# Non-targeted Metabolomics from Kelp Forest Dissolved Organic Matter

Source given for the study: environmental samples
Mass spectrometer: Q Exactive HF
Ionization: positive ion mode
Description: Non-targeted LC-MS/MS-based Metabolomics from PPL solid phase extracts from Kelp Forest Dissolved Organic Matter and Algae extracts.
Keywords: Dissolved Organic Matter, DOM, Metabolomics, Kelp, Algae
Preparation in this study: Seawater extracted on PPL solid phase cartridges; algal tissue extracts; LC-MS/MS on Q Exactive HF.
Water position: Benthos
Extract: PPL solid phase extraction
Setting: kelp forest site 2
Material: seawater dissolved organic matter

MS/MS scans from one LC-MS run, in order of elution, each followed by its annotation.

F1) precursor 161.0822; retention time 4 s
strong (>30%): 68.050 [C4H6N+] 93.045 [C5H5N2+] 120.056 [C6H6N3+] 121.063 [C6H7N3+•] 133.065 161.082 [C8H9N4+ precursor]
medium (5-30%): 79.030 [C4H3N2+] 96.045 119.061 [C7H7N2+] 134.071
Result: Composition C8H9N4+; not identified further.

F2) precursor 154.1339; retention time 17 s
strong (>30%): 154.134 [C8H16N3+ precursor]
medium (5-30%): 57.045 [C2H5N2+] 96.081 [C6H10N+] 113.108 [C6H13N2+]
weak (<5%): 55.055 [C4H7+] 57.071 [C4H9+] 59.061 [C2H7N2+] 72.081 [C4H10N+] 72.945 98.072 [C4H8N3+]
Result: Composition C8H16N3+; not identified further.

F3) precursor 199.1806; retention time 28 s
strong (>30%): 74.097 [C4H12N+]
medium (5-30%): 72.045 [C3H6NO+] 83.086 [C6H11+] 100.076 [C5H10NO+] 199.181 [C11H23N2O+ precursor]
weak (<5%): 55.055 69.071 117.103 128.951 194.944
Result: C11H23N2O+; most likely C11H22N2O as [M+H]+. No structure assigned.
Chance of each structure for C11H22N2O [M+H]+: 3-cyclohexyl-1,1-diethylurea, CCN(CC)C(=O)NC1CCCCC1, p=0.20; not listed, p=0.80

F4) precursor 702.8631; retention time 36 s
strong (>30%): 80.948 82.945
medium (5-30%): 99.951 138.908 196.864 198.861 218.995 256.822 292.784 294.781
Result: Unassigned.

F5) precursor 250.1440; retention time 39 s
strong (>30%): 250.143 [C14H20NO3+ precursor]
medium (5-30%): 232.134 [C14H18NO2+]
weak (<5%): 58.066 [C3H8N+] 80.948 87.045 [C4H7O2+] 158.082 [C7H12NO3+] 176.107 [C11H14NO+] 190.123 [C12H16NO+] 206.118 [C12H16NO2+] 232.095
Result: Composition C14H20NO3+; not identified further.

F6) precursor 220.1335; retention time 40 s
strong (>30%): 220.133 [C13H18NO2+ precursor]
medium (5-30%): 60.045 [C2H6NO+] 83.049 [C5H7O+] 85.029 [C4H5O2+] 111.044 [C6H7O2+] 128.071 [C6H10NO2+]
weak (<5%): 60.081 [C3H10N+] 88.076 [C4H10NO+] 101.060 [C5H9O2+] 170.080
Result: Ion formula probably C13H18NO2+.

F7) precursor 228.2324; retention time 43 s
strong (>30%): 228.232 [C14H30NO+ precursor]
medium (5-30%): 57.071 [C4H9+] 60.045 [C2H6NO+]
weak (<5%): 51.081 71.086 [C5H11+] 71.881 72.045 [C3H6NO+] 116.107 [C6H14NO+] 124.977 130.967
Result: C14H30NO+; most likely C14H29NO as [M+H]+. No structure assigned.
Chance of each structure for C14H29NO [M+H]+: Tetradecanamide, CCCCCCCCCCCCCC(N)=O, p=0.27; not listed, p=0.73

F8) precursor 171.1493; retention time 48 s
strong (>30%): 72.045 [C3H6NO+] 89.071 [C3H9N2O+] 171.149 [C9H19N2O+ precursor]
medium (5-30%): 55.055 [C4H7+] 83.050 [C5H7O+] 83.086 [C6H11+] 97.029 111.044 140.107 [C8H14NO+]
weak (<5%): 125.060
Result: C9H19N2O+; most likely C9H18N2O as [M+H]+. No structure assigned.
Chance of each structure for C9H18N2O [M+H]+: 3-Cyclohexyl-1,1-dimethylurea, CN(C)C(=O)NC1CCCCC1, p=0.36; not listed, p=0.64

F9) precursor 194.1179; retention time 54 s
strong (>30%): 135.044 [C8H7O2+] 194.118 [C11H16NO2+ precursor]
medium (5-30%): 58.066 [C3H8N+] 108.081 [C7H10N+] 122.096 [C8H12N+] 124.051 141.970 150.091 [C9H12NO+] 170.973 176.107 [C11H14NO+]
Result: Composition C11H16NO2+; not identified further. Possibly formed in the source.

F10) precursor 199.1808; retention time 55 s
strong (>30%): 74.097 [C4H12N+]
medium (5-30%): 72.045 [C3H6NO+] 83.086 [C6H11+] 100.076 [C5H10NO+] 144.958 157.097 162.969 199.181 [C11H23N2O+ precursor]
weak (<5%): 55.055 140.071
Result: C11H23N2O+; most likely C11H22N2O as [M+H]+. No structure assigned. Class: Organic carbonic acids and derivatives.
Chance of each structure for C11H22N2O [M+H]+: 3-cyclohexyl-1,1-diethylurea, CCN(CC)C(=O)NC1CCCCC1, p=0.20; not listed, p=0.80

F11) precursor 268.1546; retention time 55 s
strong (>30%): 74.097 [C4H12N+] 268.155 [C14H22NO4+ precursor]
weak (<5%): 57.071 [C4H9+] 60.056 158.852 178.215 194.118 [C11H16NO2+] 208.131 222.149 [C13H20NO2+] 250.146
Result: Composition C14H22NO4+; not identified further.

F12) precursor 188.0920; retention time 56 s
strong (>30%): 84.045 [C4H6NO+] 85.029 [C4H5O2+]
medium (5-30%): 60.045 [C2H6NO+] 83.050 [C5H7O+] 111.044 [C6H7O2+] 126.055 [C6H8NO2+] 128.071 [C6H10NO2+] 129.055 [C6H9O3+] 167.056 188.091 [C8H14NO4+ precursor]
Result: Composition C8H14NO4+; not identified further. Class: Organooxygen compounds.

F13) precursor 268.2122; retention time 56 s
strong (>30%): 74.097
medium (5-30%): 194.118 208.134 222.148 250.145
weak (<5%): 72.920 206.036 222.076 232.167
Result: No confident match or formula.

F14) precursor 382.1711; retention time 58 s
strong (>30%): 126.055 [C6H8NO2+] 138.055 [C7H8NO2+] 144.066 [C6H10NO3+] 168.065 [C8H10NO3+] 186.076 [C8H12NO4+] 204.087 [C8H14NO5+]
medium (5-30%): 60.045 [C2H6NO+] 74.097 [C4H12N+] 96.045 [C5H6NO+] 98.060 [C5H8NO+]
Result: C15H28NO10+; most likely C15H27NO10 as [M+H]+. No structure assigned. Class: Organooxygen compounds.

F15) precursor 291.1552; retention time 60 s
strong (>30%): 137.071 [C7H9N2O+] 169.097 [C8H13N2O2+] 179.082 [C9H11N2O2+] 181.097 [C9H13N2O2+] 193.097 [C10H13N2O2+] 249.145 [C10H21N2O5+]
medium (5-30%): 88.076 [C4H10NO+] 151.087 [C8H11N2O+] 211.108 [C10H15N2O3+] 273.122 [C12H19NO6+•]
Result: C12H23N2O6+; most likely C12H22N2O6 as [M+H]+. No structure assigned.

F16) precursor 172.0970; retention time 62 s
strong (>30%): 96.045 [C5H6NO+] 113.060 [C6H9O2+] 172.097 [C8H14NO3+ precursor]
medium (5-30%): 69.034 [C4H5O+] 85.065 [C5H9O+] 98.061 [C5H8NO+] 110.060 [C6H8NO+] 130.967 148.977 154.086 [C8H12NO2+]
Result: Composition C8H14NO3+; not identified further.

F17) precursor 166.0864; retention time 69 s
strong (>30%): 120.081 [C8H10N+]
medium (5-30%): 118.087 166.086 [C9H12NO2+ precursor]
weak (<5%): 67.055 103.055 [C8H7+] 124.076 131.049 138.055 [C7H8NO2+] 138.091 142.966
Result: Composition C9H12NO2+; not identified further.

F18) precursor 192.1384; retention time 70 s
strong (>30%): 133.065 [C9H9O+] 192.138 [C12H18NO+ precursor]
medium (5-30%): 58.066 [C3H8N+] 105.070 [C8H9+] 146.060
weak (<5%): 119.049 [C8H7O+] 150.055 164.107 168.979 174.091
Result: Composition C12H18NO+; not identified further.
Chance of each structure for C12H18NO [M]+: (4-acetylphenyl)methyl-trimethylazanium, CC(=O)c1ccc(C[N+](C)(C)C)cc1, p=0.30; not listed, p=0.70

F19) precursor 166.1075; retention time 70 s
strong (>30%): 118.086 [C5H12NO2+] 120.081 166.107 [C6H16NO4+ precursor]
medium (5-30%): 56.050 [C3H6N+] 67.055 [C5H7+] 74.060 [C3H8NO+] 114.971 138.055 138.091 142.966
Result: Composition C6H16NO4+; not identified further.
Chance of each structure for C6H15NO4 [M+H]+: 2-hydroxy-N,N-bis(2-hydroxyethyl)ethanamine oxide, [O-][N+](CCO)(CCO)CCO, p=0.45; not listed, p=0.55

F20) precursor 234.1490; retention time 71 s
strong (>30%): 234.149 [C14H20NO2+ precursor]
medium (5-30%): 99.045 [C5H7O2+]
weak (<5%): 73.029 [C3H5O2+] 83.050 [C5H7O+] 101.060 [C5H9O2+] 110.060 [C6H8NO+] 125.060 [C7H9O2+] 128.070 [C6H10NO2+] 174.092 [C11H12NO+] 216.139 [C14H18NO+]
Result: Composition C14H20NO2+; not identified further.

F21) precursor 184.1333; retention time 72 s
strong (>30%): 152.107 [C9H14NO+] 184.133 [C10H18NO2+ precursor]
medium (5-30%): 84.081 [C5H10N+] 110.060 [C6H8NO+] 110.097 [C7H12N+] 124.039 124.076 [C7H10NO+] 124.112 [C8H14N+] 138.128 [C9H16N+] 166.062
Result: Composition C10H18NO2+; not identified further.

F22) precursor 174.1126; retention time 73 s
strong (>30%): 72.045 [C3H6NO+] 117.055 [C5H9O3+] 132.066 [C5H10NO3+] 174.112 [C8H16NO3+ precursor]
medium (5-30%): 57.034 [C3H5O+] 72.081 [C4H10N+] 85.029 [C4H5O2+] 100.040 [C4H6NO2+] 114.092 [C6H12NO+] 128.071 [C6H10NO2+]
Result: C8H16NO3+; most likely C8H15NO3 as [M+H]+. No structure assigned.
Chance of each structure for C8H15NO3 [M+H]+: methyl 2-propan-2-yl-1,2-oxazolidine-5-carboxylate, COC(=O)C1CCN(C(C)C)O1, p=0.16; not listed, p=0.84

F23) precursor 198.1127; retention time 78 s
strong (>30%): 166.086 [C9H12NO2+]
medium (5-30%): 84.081 [C5H10N+] 123.068 124.076 [C7H10NO+] 138.128 142.159 151.063 [C8H9NO2+•] 174.985 180.138 198.113 [C10H16NO3+ precursor]
Result: C10H16NO3+; most likely C10H15NO3 as [M+H]+. No structure assigned.

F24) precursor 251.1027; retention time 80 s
strong (>30%): 146.060 [C9H8NO+] 233.092 [C12H13N2O3+] 251.103 [C12H15N2O4+ precursor]
medium (5-30%): 59.050 [C3H7O+] 88.040 [C3H6NO2+] 161.108 [C10H13N2+] 189.102 [C11H13N2O+] 215.081 [C12H11N2O2+] 219.112 233.130
Result: Composition C12H15N2O4+; not identified further.

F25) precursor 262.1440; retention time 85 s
strong (>30%): 262.144 [C15H20NO3+ precursor]
medium (5-30%): 58.066 [C3H8N+] 121.065 [C8H9O+]
weak (<5%): 59.050 [C3H7O+] 201.131 215.984 216.103 [C13H14NO2+] 216.140 [C14H18NO+] 219.112 244.134 [C15H18NO2+]
Result: Composition C15H20NO3+; not identified further.

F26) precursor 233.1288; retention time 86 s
strong (>30%): 233.128 [C13H17N2O2+ precursor]
medium (5-30%): 187.124 [C12H15N2+]
weak (<5%): 119.086 [C9H11+] 159.081 [C11H11O+] 173.096 [C12H13O+] 187.074 189.139 [C12H17N2+] 215.082 215.117 222.098
Result: Composition C13H17N2O2+; not identified further.

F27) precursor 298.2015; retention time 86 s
strong (>30%): 126.055 [C6H8NO2+] 168.102 [C9H14NO2+] 186.113 [C9H16NO3+] 280.191 [C16H26NO3+] 298.202 [C16H28NO4+ precursor]
medium (5-30%): 74.097 [C4H12N+] 80.050 [C5H6N+] 83.086 [C6H11+] 95.086 [C7H11+] 137.097 [C9H13O+]
Result: Composition C16H28NO4+; not identified further.

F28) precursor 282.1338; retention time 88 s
strong (>30%): 236.128 [C13H18NO3+] 282.134 [C14H20NO5+ precursor]
medium (5-30%): 74.024 [C2H4NO2+] 149.096 [C10H13O+] 151.076 [C9H11O2+] 178.086 [C10H12NO2+] 194.118 [C11H16NO2+] 224.092 [C11H14NO4+] 240.123 [C12H18NO4+] 264.160
Result: C14H20NO5+; most likely C14H19NO5 as [M+H]+. No structure assigned.
Chance of each structure for C14H19NO5 [M+H]+: CC(=O)C=CC=C(C)C1CNC(C(=O)O)C1CC(=O)O (in silico), p=0.22; not listed, p=0.78

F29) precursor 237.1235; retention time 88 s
strong (>30%): 219.113 [C12H15N2O2+] 237.123 [C12H17N2O3+ precursor]
medium (5-30%): 121.076 [C7H9N2+] 140.071 [C7H10NO2+] 177.103 [C10H13N2O+] 191.117 [C11H15N2O+] 205.098 [C11H13N2O2+] 213.922 219.079 219.149
Result: Composition C12H17N2O3+; not identified further.

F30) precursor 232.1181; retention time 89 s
strong (>30%): 59.050 [C3H7O+] 83.049 [C5H7O+] 84.045 [C4H6NO+] 85.029 [C4H5O2+] 89.060 [C4H9O2+] 126.055 [C6H8NO2+] 128.070 [C6H10NO2+] 140.070 [C7H10NO2+]
medium (5-30%): 99.045 [C5H7O2+] 174.128
Result: Composition C10H18NO5+; not identified further.
